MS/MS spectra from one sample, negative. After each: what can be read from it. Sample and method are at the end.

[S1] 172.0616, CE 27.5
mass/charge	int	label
58.0298	83	C2H4NO-
71.0138	54	C3H3O2-
86.0611	33	C4H8NO- (C3H2O3 lost)
99.0088	19	C4H3O3- (C3H7NO lost)
100.0768	100	C5H10NO- (C2O3 lost)
112.9881	19	C4HO4- (C3H9N lost)
128.0717	36	C6H10NO2- (CO2 lost)
131.0826	26
142.9986	41
172.0614	21	C7H10NO4- (precursor)
-> C7H10NO4-; most likely C7H11NO4 as [M-H]-. No structure assigned.

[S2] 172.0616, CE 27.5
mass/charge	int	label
58.0298	83	C2H4NO-
71.0138	54	C3H3O2-
86.0611	33	C4H8NO- (C3H2O3 lost)
99.0088	19	C4H3O3- (C3H7NO lost)
100.0768	100	C5H10NO- (C2O3 lost)
112.9881	19	C4HO4- (C3H9N lost)
128.0717	36	C6H10NO2- (CO2 lost)
131.0826	26
142.9986	41
172.0614	21	C7H10NO4- (precursor)
-> C7H10NO4-; most likely C7H11NO4 as [M-H]-. No structure assigned.

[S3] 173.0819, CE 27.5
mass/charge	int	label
59.0138	100	C2H3O2-
85.0659	25	C5H9O- (C3H4O3 lost)
93.0346	6	C6H5O- (C2H8O3 lost)
111.0453	2
111.0817	2
113.0609	13	C6H9O2- (C2H4O2 lost)
130.0662	4
131.0714	100	C6H11O3- (C2H2O lost)
132.0746	3
145.0491	5
-> The ion is C8H13O4-.

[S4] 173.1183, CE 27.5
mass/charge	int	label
67.0187	1	C4H3O-
93.0346	2	C6H5O- (C3H12O2 lost)
127.1129	12	C8H15O- (CH2O2 lost)
155.1079	2	C9H15O2- (H2O lost)
171.1026	1
173.1182	100	C9H17O3- (precursor)
-> The ion is C9H17O3-.

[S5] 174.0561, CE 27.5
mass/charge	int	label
116.0507	42	C8H6N- (C2H2O2 lost)
117.0541	2
128.0507	24	C9H6N- (CH2O2 lost)
130.0663	70	C9H8N- (CO2 lost)
131.0697	2
144.0455	12	C9H6NO- (CH2O lost)
146.0612	62	C9H8NO- (CO lost)
156.0455	9
172.0405	9
174.0560	100	C10H8NO2- (precursor)
-> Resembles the [M-H]- spectrum of Methoxybenzaldehyde (Cc1cc(=O)[nH]c2ccccc12, m/z 158.0611); the precursor differs by +O. That gives C10H9NO2 ([M-H]-). The scaffold is a hypothesis. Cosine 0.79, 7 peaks.

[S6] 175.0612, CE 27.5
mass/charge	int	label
59.0138	9	C2H3O2- acetate or sugar cross-ring ion
71.0138	4
85.0659	43	C5H9O- (C2H2O4 lost)
87.0087	4
113.0609	40	C6H9O2- (CH2O3 lost)
115.0401	100	C5H7O3- (*C(O)(C(=O)O)C(C)C)
127.0037	3
131.0713	8	C6H11O3- (CO2 lost)
157.0506	10	C7H9O4- (H2O lost)
175.0612	50	C7H11O5- (precursor)
-> Level 2: 2-Isopropylmalic acid | C7H12O5 | [M-H]- | CC(C)C(O)(CC(=O)O)C(=O)O. Class: Lipids and lipid-like molecules / Fatty Acyls. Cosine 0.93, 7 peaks.

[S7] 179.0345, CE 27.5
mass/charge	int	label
87.0087	1
107.0502	1
134.0375	6
135.0453	100	C8H7O2- (CO2 lost)
136.0485	4
179.0350	16	C9H7O4- (precursor)
-> The ion is C9H7O4-. Class: Cinnamic acids and derivatives.

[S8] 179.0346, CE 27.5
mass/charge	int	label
87.0088	2
107.0502	3
134.0375	9
135.0453	100	C8H7O2- (CO2 lost)
136.0486	4
161.0458	1
179.0350	11	C9H7O4- (precursor)
-> The ion is C9H7O4-. Class: Cinnamic acids and derivatives.

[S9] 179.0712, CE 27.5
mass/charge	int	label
71.0139	1
87.0087	3
134.0377	2
135.0452	22	C8H7O2- (C2H4O lost)
137.0244	3
161.0458	1
163.0401	5	C9H7O3- (CH4 lost)
164.0479	100	C9H8O3-•
165.0511	4
179.0714	8	C10H11O3- (precursor)
-> C10H11O3-; most likely C10H12O3 as [M-H]-. No structure assigned. Class: Phenols.

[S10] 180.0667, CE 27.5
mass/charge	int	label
72.0091	36	C2H2NO2-
74.0247	5	C2H4NO2- glycinate
93.0347	25	C6H5O- (*c1ccc(O)cc1)
106.0426	3
107.0504	2	C7H7O- (*Cc1ccc(O)cc1)
119.0503	80	C8H7O- (CH3NO2 lost)
120.0537	3
163.0401	90	C9H7O3- (NH3 lost)
164.0434	2
180.0666	100	C9H10NO3- (precursor)
-> [M-H]-, C9H11NO3, NC(Cc1ccc(O)cc1)C(=O)O, Tyrosine [level 2]. (Organic acids and derivatives / Carboxylic acids and derivatives). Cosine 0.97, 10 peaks.

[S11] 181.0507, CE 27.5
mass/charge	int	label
93.0346	21	C6H5O- (C3H4O3 lost)
119.0503	24	C8H7O- (CH2O3 lost)
121.0296	31	C7H5O2- (C2H4O2 lost)
122.0374	46	C7H6O2-•
123.0454	20	C7H7O2- (C2H2O2 lost)
135.0453	36	C8H7O2- (CH2O2 lost)
139.0401	35	C7H7O3- (C2H2O lost)
163.0401	35	C9H7O3- (H2O lost)
166.0270	12	C8H6O4-•
181.0507	100	C9H9O4- (precursor)
-> The ion is C9H9O4-. Class: Phenylpropanoic acids.

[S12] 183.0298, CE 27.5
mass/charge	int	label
61.9883	1
65.0396	1
67.0189	8	C4H3O-
81.0346	5	C5H5O-
109.0295	100	C6H5O2- (C2H2O3 lost)
110.0327	3
121.0295	1
139.0400	3
165.0195	1
183.0286	2	C8H7O5- (precursor)
-> C8H7O5-; most likely C8H8O5 as [M-H]-. No structure assigned.

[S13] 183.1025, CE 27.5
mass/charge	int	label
83.0502	39	C5H7O-
121.1019	26	C9H13- (CH2O3 lost)
137.0966	21	C9H13O- (CH2O2 lost)
139.0036	23
183.1029	100	C10H15O3- (precursor)
-> The ion is C10H15O3-.

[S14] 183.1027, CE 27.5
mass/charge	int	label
59.0138	3	C2H3O2-
69.0345	4	C4H5O-
83.0503	2	C5H7O-
109.0658	3	C7H9O- (C3H6O2 lost)
137.0973	3	C9H13O- (CH2O2 lost)
139.0766	4	C8H11O2- (C2H4O lost)
139.1130	16	C9H15O- (CO2 lost)
155.1078	24	C9H15O2- (CO lost)
165.0925	2	C10H13O2- (H2O lost)
183.1026	100	C10H15O3- (precursor)
-> The ion is C10H15O3-. Class: Fatty Acyls.

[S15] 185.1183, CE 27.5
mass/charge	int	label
59.0138	38	C2H3O2-
69.0347	4	C4H5O-
71.0138	5	C3H3O2-
71.0502	8	C4H7O-
115.0401	100	C5H7O3- (C5H10 lost)
116.0436	2
125.0245	6
167.1077	16	C10H15O2- (H2O lost)
183.1025	2
185.1183	81	C10H17O3- (precursor)
-> C10H17O3-; most likely C10H18O3 as [M-H]-. No structure assigned.

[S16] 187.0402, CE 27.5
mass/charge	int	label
103.0555	3
116.0507	11
125.0973	5
130.0425	28	C9H6O-•
131.0504	33	C9H7O- (C2O2 lost)
141.8682	4
158.0373	35	C10H6O2-•
159.0452	100	C10H7O2- (CO lost)
160.0490	4
187.0400	60	C11H7O3- (precursor)
-> C11H7O3-; most likely C11H8O3 as [M-H]-. No structure assigned.

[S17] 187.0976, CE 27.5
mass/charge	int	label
59.0138	88	C2H3O2-
99.0816	26	C6H11O- (C3H4O3 lost)
125.0972	11	C8H13O- (CH2O3 lost)
127.0765	11	C7H11O2- (C2H4O2 lost)
130.0663	2
141.8678	2
145.0871	100	C7H13O3- (C2H2O lost)
146.0613	9
146.0904	4
187.0972	5	C9H15O4- (precursor)
-> The ion is C9H15O4-.

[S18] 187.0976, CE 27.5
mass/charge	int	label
57.0345	4	C3H5O-
97.0659	14	C6H9O- (C3H6O3 lost)
105.0711	7
123.0817	7	C8H11O- (CH2O2 + H2O lost)
125.0973	100	C8H13O- (CH2O3 lost)
126.1006	3
145.1025	3
169.0871	2	C9H13O3- (H2O lost)
171.0816	17
187.0976	40	C9H15O4- (precursor)
-> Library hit: Azelaic acid; C9H16O4; [M-H]-; O=C(O)CCCCCCCC(=O)O. Compound class: Fatty Acyls. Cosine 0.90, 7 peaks.

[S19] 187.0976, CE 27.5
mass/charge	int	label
59.0138	88	C2H3O2-
97.0659	2
99.0816	26	C6H11O- (C3H4O3 lost)
125.0973	7	C8H13O- (CH2O3 lost)
127.0766	21	C7H11O2- (C2H4O2 lost)
141.8681	2
145.0871	100	C7H13O3- (C2H2O lost)
146.0612	7
146.0901	3
187.0978	3	C9H15O4- (precursor)
-> The ion is C9H15O4-.

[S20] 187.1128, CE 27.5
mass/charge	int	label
70.0166	2
97.0659	3	C6H9O- (C7H6 lost)
105.0710	10	C8H9- (C5H6O lost)
107.0504	5	C7H7O- (C6H8 lost)
121.0661	3	C8H9O- (C5H6 lost)
125.0972	12
145.1023	6	C11H13- (C2H2O lost)
146.0613	7
171.0816	25	C12H11O- (CH4 lost)
187.1127	100	C13H15O- (precursor)
-> C13H15O-; most likely C13H16O as [M-H]-. No structure assigned.

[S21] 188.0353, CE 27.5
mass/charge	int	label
141.8681	3
144.0455	100	C9H6NO- (CO2 lost)
145.0491	4
188.0352	4	C10H6NO3- (precursor)
-> C10H6NO3-; most likely C10H7NO3 as [M-H]-. No structure assigned.
Possible structures for C10H7NO3 [M-H]- (probability): Kynurenic acid, O=C(O)c1cc(=O)c2ccccc2[nH]1, p=0.36 | 4-oxo-1H-quinoline-3-carboxylic acid, O=C(O)c1cnc2ccccc2c1O, p=0.04 | other, p=0.60

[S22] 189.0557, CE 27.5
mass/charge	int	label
71.0138	8	C3H3O2-
115.0554	26	C9H7- (C2H2O3 lost)
117.0348	50	C8H5O- (C3H4O2 lost)
119.0503	8	C8H7O- (C3H2O2 lost)
131.0504	67	C9H7O- (C2H2O2 lost)
133.0660	100	C9H9O- (C2O2 lost)
145.0659	4	C10H9O- (CO2 lost)
147.0455	6	C9H7O2- (C2H2O lost)
161.0610	32	C10H9O2- (CO lost)
189.0558	24	C11H9O3- (precursor)
-> C11H9O3-; most likely C11H10O3 as [M-H]-. No structure assigned.

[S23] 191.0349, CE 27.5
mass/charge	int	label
85.0296	2
87.0088	2
111.0089	5	C5H3O3- (C5H4O lost)
119.0503	2
121.0296	100	C7H5O2- (C3H2O2 lost)
122.0331	2
147.0451	6	C9H7O2- (CO2 lost)
176.0120	2
191.0351	8	C10H7O4- (precursor)
-> C10H7O4-; most likely C10H8O4 as [M-H]-. No structure assigned.

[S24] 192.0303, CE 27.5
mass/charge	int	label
120.0456	22	C7H6NO- (C2O3 lost)
134.0376	21	C8H6O2-•
136.0405	35	C7H6NO2- (C2O2 lost)
146.0249	64
148.0406	31	C8H6NO2- (CO2 lost)
150.0199	16	C7H4NO3- (C2H2O lost)
164.0353	28	C8H6NO3- (CO lost)
174.0197	50
178.0271	16
192.0303	100	C9H6NO4- (precursor)
-> The ion is C9H6NO4-.

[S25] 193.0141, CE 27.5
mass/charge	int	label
101.0245	2
109.0295	3
134.0375	5
137.0245	100	C7H5O3- (C2O2 lost)
138.0279	3
139.0401	2
161.0455	2
165.0194	29	C8H5O4- (CO lost)
178.0273	3
193.0142	57	C9H5O5- (precursor)
-> C9H5O5-; most likely C9H6O5 as [M-H]-. No structure assigned.
Possible structures for C9H6O5 [M-H]- (probability): 3,4,8-Trihydroxycoumarin, O=c1oc2c(O)cccc2c(O)c1O, p=0.06 | 3,6,7-Trihydroxycoumarin, O=c1oc2cc(O)c(O)cc2cc1O, p=0.05 | 6,7,8-trihydroxycoumarin, O=c1ccc2cc(O)c(O)c(O)c2o1, p=0.05 | 3,7,8-trihydroxychromen-2-one, O=c1oc2c(O)c(O)ccc2cc1O, p=0.04 | Trioxychromon, O=c1oc2cccc(O)c2c(O)c1O, p=0.04 | other, p=0.76

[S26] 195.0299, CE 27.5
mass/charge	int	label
95.0139	4	C5H3O2-
107.0140	4
108.0217	3	C6H4O2-•
111.0089	14	C5H3O3- (C4H4O2 lost)
123.0089	26
124.0167	26	C6H4O3-•
139.0038	4
152.0115	4	C7H4O4-•
167.0350	6	C8H7O4- (CO lost)
195.0298	100	C9H7O5- (precursor)
-> The ion is C9H7O5-.

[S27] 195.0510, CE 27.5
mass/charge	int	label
59.0138	25	C2H3O2-
71.0138	14	C3H3O2-
75.0088	100	C2H3O3-
85.0295	7	C4H5O2-
87.0088	25	C3H3O3-
99.0089	11	C4H3O3- (C2H8O4 lost)
105.0194	15
129.0195	42	C5H5O4- (CH6O3 lost)
177.0407	10	C6H9O6- (H2O lost)
195.0510	63	C6H11O7- (precursor)
-> Tentative: Gluconic acid (C6H12O7, [M-H]-), O=C(O)C(O)C(O)C(O)C(O)CO, or a close isomer. A positional isomer or stereoisomer could give the same spectrum. Class: Organic oxygen compounds > Organooxygen compounds.

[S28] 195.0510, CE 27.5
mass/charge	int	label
59.0138	20	C2H3O2-
71.0138	13	C3H3O2-
75.0087	100	C2H3O3-
87.0088	25	C3H3O3-
99.0088	11	C4H3O3- (C2H8O4 lost)
105.0193	18
129.0195	43	C5H5O4- (CH6O3 lost)
160.8423	13
177.0404	10	C6H9O6- (H2O lost)
195.0509	76	C6H11O7- (precursor)
-> Tentative: Gluconic acid (C6H12O7, [M-H]-), O=C(O)C(O)C(O)C(O)C(O)CO, or a close isomer. Compound class: Organooxygen compounds.

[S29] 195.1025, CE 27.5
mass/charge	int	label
59.0138	100	C2H3O2-
95.0502	2
97.0659	4
109.0660	1
151.1132	2
195.1025	13	C11H15O3- (precursor)
-> The ion is C11H15O3-.

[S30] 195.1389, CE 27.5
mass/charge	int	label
69.9225	1
109.0659	4	C7H9O- (C5H10O lost)
111.0816	3	C7H11O- (C5H8O lost)
122.0371	1
125.0972	1	C8H13O- (C4H6O lost)
138.0684	1
160.8422	4
167.1440	7	C11H19O- (CO lost)
179.1077	5	C11H15O2- (CH4 lost)
195.1390	100	C12H19O2- (precursor)
-> The ion is C12H19O2-.

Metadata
Study organism: Perilla frutescens
Mass spectrometer: Q Exactive
Title: Reference metabolome of Perilla frutescens, several tissues, redundant spectra removed
